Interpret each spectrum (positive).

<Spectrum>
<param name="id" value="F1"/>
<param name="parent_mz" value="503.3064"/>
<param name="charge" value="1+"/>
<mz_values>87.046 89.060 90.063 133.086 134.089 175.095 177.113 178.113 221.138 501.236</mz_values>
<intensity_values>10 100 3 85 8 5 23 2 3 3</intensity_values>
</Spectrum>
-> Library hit: undecaethylene glycol; C22H46O12; [M+H]+; OCCOCCOCCOCCOCCOCCOCCOCCOCCOCCOCCO. Retention time: 2.6 min.
Peaks:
  89.060 = C4H9O2+
  133.086 = C6H13O3+
  177.113 = C8H17O4+
  221.138 = C10H21O5+

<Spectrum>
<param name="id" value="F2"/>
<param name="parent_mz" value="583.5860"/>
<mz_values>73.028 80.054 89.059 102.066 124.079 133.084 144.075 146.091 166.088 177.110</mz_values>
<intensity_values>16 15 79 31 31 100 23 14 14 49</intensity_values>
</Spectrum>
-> Unassigned. Retention time: 3.1 min.

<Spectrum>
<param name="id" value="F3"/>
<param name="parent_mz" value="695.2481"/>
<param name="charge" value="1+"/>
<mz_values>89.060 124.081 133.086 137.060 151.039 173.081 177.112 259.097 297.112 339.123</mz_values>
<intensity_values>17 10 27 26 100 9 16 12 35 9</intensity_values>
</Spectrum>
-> The ion is C40H39O11+. Confidence 0.95. Retention time: 3.5 min.
Peaks:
  137.060 = C8H9O2+
  151.039 = C8H7O3+
  173.081 = C8H13O4+
  259.097 = C15H15O4+
  297.112 = C18H17O4+
  339.123 = C20H19O5+

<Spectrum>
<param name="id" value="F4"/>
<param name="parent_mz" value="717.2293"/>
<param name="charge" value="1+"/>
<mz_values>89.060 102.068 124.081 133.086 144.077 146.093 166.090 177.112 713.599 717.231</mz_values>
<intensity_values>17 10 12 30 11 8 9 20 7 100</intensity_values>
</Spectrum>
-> The ion is C40H38NaO11+. Another ion of the same compound would help confirm this. Confidence 0.93. Retention time: 3.5 min.

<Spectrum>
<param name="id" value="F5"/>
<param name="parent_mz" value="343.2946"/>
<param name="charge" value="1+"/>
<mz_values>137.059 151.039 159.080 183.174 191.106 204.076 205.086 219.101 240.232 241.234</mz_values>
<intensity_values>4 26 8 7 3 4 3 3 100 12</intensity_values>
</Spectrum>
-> The ion is C19H39N2O3+. Confidence 1.00. Retention time: 3.6 min.
Peaks:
  159.080 = C11H11O+
  183.174 = C12H23O+
  240.232 = C15H30NO+

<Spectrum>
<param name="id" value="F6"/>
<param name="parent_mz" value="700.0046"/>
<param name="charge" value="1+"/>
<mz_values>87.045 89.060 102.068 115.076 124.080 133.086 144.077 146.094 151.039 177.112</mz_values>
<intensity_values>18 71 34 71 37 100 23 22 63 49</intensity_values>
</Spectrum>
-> Formula only (level 4): C19H21BrF3N3O17, [M+H]+. Retention time: 3.6 min.
Peaks:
  89.060 = C4H9O2+
  115.076 = C6H11O2+
  133.086 = C6H13O3+
  144.077 = C5H10N3O2+
  177.112 = C8H17O4+

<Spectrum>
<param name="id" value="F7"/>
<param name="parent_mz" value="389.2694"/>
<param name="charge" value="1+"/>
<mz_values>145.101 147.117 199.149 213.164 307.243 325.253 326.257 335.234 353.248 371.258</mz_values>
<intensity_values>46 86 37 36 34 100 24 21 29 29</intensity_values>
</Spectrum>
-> The ion is C24H37O4+. Confidence 1.00. Retention time: 4.1 min.
Peaks:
  145.101 = C11H13+
  147.117 = C11H15+
  199.149 = C15H19+
  213.164 = C16H21+
  307.243 = C23H31+ (CH6O4 lost)
  325.253 = C23H33O+ (CH2O2 + H2O lost)
  353.248 = C24H33O2+ (2 H2O lost)
  371.258 = C24H35O3+ (H2O lost)

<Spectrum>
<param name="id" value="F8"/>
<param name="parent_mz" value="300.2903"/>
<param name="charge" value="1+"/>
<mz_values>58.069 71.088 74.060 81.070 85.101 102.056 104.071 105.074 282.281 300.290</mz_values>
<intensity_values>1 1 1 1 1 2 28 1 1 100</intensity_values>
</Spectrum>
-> The ion is C18H38NO2+. Confidence 1.00. Retention time: 4.5 min.
Peaks:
  85.101 = C6H13+
  102.056 = C4H8NO2+
  104.071 = C4H10NO2+
  300.290 = precursor
Chance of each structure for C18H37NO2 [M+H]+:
  0.30 2-[dimethyl(tetradecyl)azaniumyl]acetate, CCCCCCCCCCCCCC[N+](C)(C)CC(=O)[O-]
  0.70 other

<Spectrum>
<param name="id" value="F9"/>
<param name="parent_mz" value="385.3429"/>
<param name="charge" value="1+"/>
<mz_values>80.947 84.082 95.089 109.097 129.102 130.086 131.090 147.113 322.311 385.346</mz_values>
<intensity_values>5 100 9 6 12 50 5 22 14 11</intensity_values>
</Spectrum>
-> Putatively Lys-C16:0 (C22H44N2O3, [M+H]+): CCCCCCCCCCCCCCCC(=O)NC(CCCCN)C(=O)O Chain isomers are possible. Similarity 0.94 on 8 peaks. Retention time: 4.8 min.
Peaks:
  84.082 = C5H10N+
  129.102 = C6H13N2O+
  130.086 = C6H12NO2+
  147.113 = C6H15N2O2+
  322.311 = C21H40NO+ (CH5NO2 lost)
  385.346 = precursor

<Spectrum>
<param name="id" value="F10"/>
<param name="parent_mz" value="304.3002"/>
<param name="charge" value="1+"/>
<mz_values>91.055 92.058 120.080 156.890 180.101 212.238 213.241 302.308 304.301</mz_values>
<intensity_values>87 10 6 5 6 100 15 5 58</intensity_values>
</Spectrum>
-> [M]+ of C21H38N: Benzododecinium, CCCCCCCCCCCC[N+](C)(C)Cc1ccccc1, or an isomer much like it. Confidence 0.96. Retention time: 4.8 min.
Peaks:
  91.055 = C7H7+
  120.080 = C8H10N+
  212.238 = C14H30N+ (C7H8 lost)
  304.301 = precursor
Chance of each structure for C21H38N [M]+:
  0.96 Benzododecinium, CCCCCCCCCCCC[N+](C)(C)Cc1ccccc1
  0.04 other

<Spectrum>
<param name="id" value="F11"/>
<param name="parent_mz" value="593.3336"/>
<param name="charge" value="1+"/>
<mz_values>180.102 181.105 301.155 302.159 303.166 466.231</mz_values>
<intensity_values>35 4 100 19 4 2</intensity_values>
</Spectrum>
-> The ion is C33H45N4O6+. Confidence 1.00. Retention time: 5.1 min.
Peaks:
  180.102 = C10H14NO2+
  301.155 = C17H21N2O3+
  303.166 = C12H23N4O5+

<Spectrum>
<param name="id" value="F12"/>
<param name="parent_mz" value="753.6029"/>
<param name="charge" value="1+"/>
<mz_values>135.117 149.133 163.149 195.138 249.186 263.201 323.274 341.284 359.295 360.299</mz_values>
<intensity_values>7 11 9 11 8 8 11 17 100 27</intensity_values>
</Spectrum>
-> The ion is C48H81O6+. Confidence 1.00. Retention time: 5.3 min.
Peaks:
  135.117 = C10H15+
  149.133 = C11H17+
  163.149 = C12H19+
  195.138 = C12H19O2+
  249.186 = C16H25O2+
  263.201 = C17H27O2+
  323.274 = C24H35+
  341.284 = C24H37O+
  359.295 = C24H39O2+

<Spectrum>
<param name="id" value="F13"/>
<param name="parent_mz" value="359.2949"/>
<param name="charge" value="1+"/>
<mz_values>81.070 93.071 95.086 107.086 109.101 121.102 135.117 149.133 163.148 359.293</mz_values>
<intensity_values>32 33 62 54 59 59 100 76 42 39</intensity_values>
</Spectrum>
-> The ion is C24H39O2+. Likely class: Steroids and steroid derivatives. Confidence 1.00. Retention time: 5.3 min.
Peaks:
  81.070 = C6H9+
  95.086 = C7H11+
  107.086 = C8H11+
  109.101 = C8H13+
  121.102 = C9H13+
  135.117 = C10H15+
  149.133 = C11H17+
  163.148 = C12H19+
  359.293 = precursor

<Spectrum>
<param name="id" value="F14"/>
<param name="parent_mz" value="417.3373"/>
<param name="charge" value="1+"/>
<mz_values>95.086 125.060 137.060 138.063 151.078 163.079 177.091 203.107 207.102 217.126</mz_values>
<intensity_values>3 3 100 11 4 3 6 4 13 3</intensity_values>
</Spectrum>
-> The ion is C27H45O3+. Confidence 0.99. Retention time: 5.6 min.
Peaks:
  137.060 = C8H9O2+
  177.091 = C11H13O2+
  207.102 = C12H15O3+

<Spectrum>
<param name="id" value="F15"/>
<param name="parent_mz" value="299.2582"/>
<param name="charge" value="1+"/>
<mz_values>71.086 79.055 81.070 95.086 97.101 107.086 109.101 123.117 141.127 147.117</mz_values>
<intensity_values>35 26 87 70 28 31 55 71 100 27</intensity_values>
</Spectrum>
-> The ion is C18H35O3+. Likely class: Fatty Acyls. Confidence 1.00. Retention time: 5.8 min.
Peaks:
  71.086 = C5H11+
  79.055 = C6H7+
  81.070 = C6H9+
  95.086 = C7H11+
  97.101 = C7H13+
  107.086 = C8H11+
  109.101 = C8H13+
  123.117 = C9H15+
  141.127 = C9H17O+
  147.117 = C11H15+

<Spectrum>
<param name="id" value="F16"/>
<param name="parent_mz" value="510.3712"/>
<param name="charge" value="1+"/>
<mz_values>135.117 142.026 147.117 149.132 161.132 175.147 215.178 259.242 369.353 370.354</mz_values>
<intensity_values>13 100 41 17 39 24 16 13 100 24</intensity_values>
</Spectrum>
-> [M+H]+ of C29H52NO4P; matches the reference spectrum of CC(C)CCCC(C)C1CCC2C3CC=C4CC(OP(=O)(O)OCCN)CCC4(C)C3CCC12C. Retention time: 6.3 min.
Peaks:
  135.117 = C10H15+
  142.026 = C2H9NO4P+
  147.117 = C11H15+
  149.132 = C11H17+
  161.132 = C12H17+
  175.147 = C13H19+
  259.242 = C19H31+
  369.353 = C27H45+

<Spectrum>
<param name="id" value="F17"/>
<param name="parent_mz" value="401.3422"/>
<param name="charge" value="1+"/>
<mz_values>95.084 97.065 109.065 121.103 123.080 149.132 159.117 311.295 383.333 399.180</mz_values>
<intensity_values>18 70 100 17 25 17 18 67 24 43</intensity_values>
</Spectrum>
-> The ion is C27H45O2+. Confidence 1.00. Retention time: 6.6 min.
Peaks:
  97.065 = C6H9O+
  109.065 = C7H9O+
  123.080 = C8H11O+
  149.132 = C11H17+
  159.117 = C12H15+
  311.295 = C20H39O2+ (C7H6 lost)
  383.333 = C27H43O+ (H2O lost)

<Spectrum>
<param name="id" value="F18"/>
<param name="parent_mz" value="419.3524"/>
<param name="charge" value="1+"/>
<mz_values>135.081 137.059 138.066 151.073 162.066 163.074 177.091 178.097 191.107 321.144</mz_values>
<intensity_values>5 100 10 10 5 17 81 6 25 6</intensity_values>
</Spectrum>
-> Likely formula C27H46O3 ([M+H]+, ion C27H47O3+). Likely class: Prenol lipids. Confidence 0.97. Retention time: 7.0 min.
Peaks:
  135.081 = C9H11O+
  137.059 = C8H9O2+
  177.091 = C11H13O2+
  191.107 = C12H15O2+
Chance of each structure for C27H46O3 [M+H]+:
  0.49 Cc1cc(O)cc2c1OC(C)(CCCC(C)CCCC(C)CCCC(C)CO)CC2
  0.51 other

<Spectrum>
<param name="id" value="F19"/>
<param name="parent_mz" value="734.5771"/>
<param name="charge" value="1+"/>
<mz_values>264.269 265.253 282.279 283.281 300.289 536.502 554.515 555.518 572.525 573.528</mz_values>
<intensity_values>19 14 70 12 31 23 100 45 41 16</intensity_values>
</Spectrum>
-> Likely formula C40H79NO10 ([M+H]+, ion C40H80NO10+). Confidence 0.96. Retention time: 8.1 min.
Peaks:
  264.269 = C18H34N+
  265.253 = C18H33O+
  282.279 = C18H36NO+
  300.289 = C18H38NO2+
  536.502 = C34H66NO3+
  554.515 = C34H68NO4+
  572.525 = C34H70NO5+

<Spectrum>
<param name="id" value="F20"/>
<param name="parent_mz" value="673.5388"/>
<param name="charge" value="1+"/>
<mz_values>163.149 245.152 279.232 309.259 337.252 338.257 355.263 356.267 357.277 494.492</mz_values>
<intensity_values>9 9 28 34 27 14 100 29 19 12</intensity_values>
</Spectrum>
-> Likely formula C42H72O6 ([M+H]+, ion C42H73O6+). Likely class: Steroids and steroid derivatives. Confidence 0.92. Retention time: 8.3 min.
Peaks:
  163.149 = C12H19+
  245.152 = C16H21O2+
  279.232 = C18H31O2+
  309.259 = C23H33+
  337.252 = C24H33O+
  355.263 = C24H35O2+
Chance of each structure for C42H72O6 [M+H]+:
  0.09 CCCCCCC(O)CCCCCCCCCCC(=O)OC1CCC2(C)C(CCC3C2CC(=O)C2(C)C(C(C)CCC(=O)O)CCC32)C1 (in silico)
  0.07 CCCCCCCCC=CCCCCCCCC(=O)OC1CCC2(C)C(C1)CC(O)C1C2CC(O)C2(C)C(C(C)CCC(=O)O)CCC12
  0.84 other
